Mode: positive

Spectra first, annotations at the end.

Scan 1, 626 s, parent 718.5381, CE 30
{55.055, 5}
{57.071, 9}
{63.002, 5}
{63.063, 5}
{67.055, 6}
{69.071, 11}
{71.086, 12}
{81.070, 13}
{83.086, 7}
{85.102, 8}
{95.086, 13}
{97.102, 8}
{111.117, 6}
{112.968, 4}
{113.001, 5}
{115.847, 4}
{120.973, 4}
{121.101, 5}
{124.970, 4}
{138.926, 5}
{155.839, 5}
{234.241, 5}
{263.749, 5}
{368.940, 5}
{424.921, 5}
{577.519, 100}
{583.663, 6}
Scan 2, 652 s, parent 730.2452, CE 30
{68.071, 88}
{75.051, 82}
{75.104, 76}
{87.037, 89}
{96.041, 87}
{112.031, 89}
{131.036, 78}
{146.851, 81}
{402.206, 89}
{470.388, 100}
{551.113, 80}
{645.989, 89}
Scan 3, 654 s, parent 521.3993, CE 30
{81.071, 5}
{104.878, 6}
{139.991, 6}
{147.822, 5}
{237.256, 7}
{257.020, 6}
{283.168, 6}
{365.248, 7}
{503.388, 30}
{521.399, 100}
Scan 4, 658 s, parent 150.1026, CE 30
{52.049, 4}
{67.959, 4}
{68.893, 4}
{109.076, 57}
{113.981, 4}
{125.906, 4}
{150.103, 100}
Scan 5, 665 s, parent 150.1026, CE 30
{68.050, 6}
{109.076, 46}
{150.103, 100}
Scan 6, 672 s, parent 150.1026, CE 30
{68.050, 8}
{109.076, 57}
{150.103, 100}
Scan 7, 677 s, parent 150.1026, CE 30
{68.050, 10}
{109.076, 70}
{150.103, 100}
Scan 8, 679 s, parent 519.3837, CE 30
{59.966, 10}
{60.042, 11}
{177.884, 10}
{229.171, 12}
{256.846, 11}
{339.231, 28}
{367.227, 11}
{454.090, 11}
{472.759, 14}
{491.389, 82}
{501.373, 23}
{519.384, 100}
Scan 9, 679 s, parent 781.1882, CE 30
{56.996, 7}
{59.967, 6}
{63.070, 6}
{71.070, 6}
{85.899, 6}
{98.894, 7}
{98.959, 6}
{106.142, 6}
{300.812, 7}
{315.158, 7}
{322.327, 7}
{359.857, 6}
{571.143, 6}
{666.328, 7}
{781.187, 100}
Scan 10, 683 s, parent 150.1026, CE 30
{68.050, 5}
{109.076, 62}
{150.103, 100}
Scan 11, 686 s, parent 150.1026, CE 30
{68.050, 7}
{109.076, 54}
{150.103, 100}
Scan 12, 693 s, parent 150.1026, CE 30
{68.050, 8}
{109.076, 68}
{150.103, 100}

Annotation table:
1 (718.5381): Level 3: PE 34:1 | C39H76NO8P | [M+H]+.
Fragment ions: 121.101 = C9H13+; 111.117 = C8H15+; 97.102 = C7H13+; 95.086 = C7H11+; 85.102 = C6H13+; 83.086 = C6H11+; 81.070 = C6H9+; 71.086 = C5H11+; 69.071 = C5H9+; 67.055 = C5H7+; 57.071 = C4H9+; 55.055 = C4H7+
2 (730.2452): Not annotated.
3 (521.3993): No confident match or formula.
4 (150.1026): Composition C8H12N3+; not identified further.
Candidates for C8H13N3O [M+H-H2O]+, with the chance of each: CC(=O)N(C)CCc1c[nH]cn1 (in silico): 0.11; none of these: 0.89
Fragment ions: 150.103 = precursor; 109.076 = C6H9N2+ (C2H3N lost)
5 (150.1026): Composition C8H12N3+; not identified further.
Fragment ions: 150.103 = precursor; 109.076 = C6H9N2+ (C2H3N lost); 68.050 = C4H6N+ (C4H6N2 lost)
6 (150.1026): Composition C8H12N3+; not identified further.
Fragment ions: 150.103 = precursor; 109.076 = C6H9N2+ (C2H3N lost); 68.050 = C4H6N+ (C4H6N2 lost)
7 (150.1026): Composition C8H12N3+; not identified further.
Fragment ions: 150.103 = precursor; 109.076 = C6H9N2+ (C2H3N lost); 68.050 = C4H6N+ (C4H6N2 lost)
8 (519.3837): No annotation.
9 (781.1882): No annotation.
10 (150.1026): Composition C8H12N3+; not identified further.
Fragment ions: 150.103 = precursor; 109.076 = C6H9N2+ (C2H3N lost); 68.050 = C4H6N+ (C4H6N2 lost)
11 (150.1026): Composition C8H12N3+; not identified further.
Fragment ions: 150.103 = precursor; 109.076 = C6H9N2+ (C2H3N lost); 68.050 = C4H6N+ (C4H6N2 lost)
12 (150.1026): Composition C8H12N3+; not identified further.
Fragment ions: 150.103 = precursor; 109.076 = C6H9N2+ (C2H3N lost); 68.050 = C4H6N+ (C4H6N2 lost)
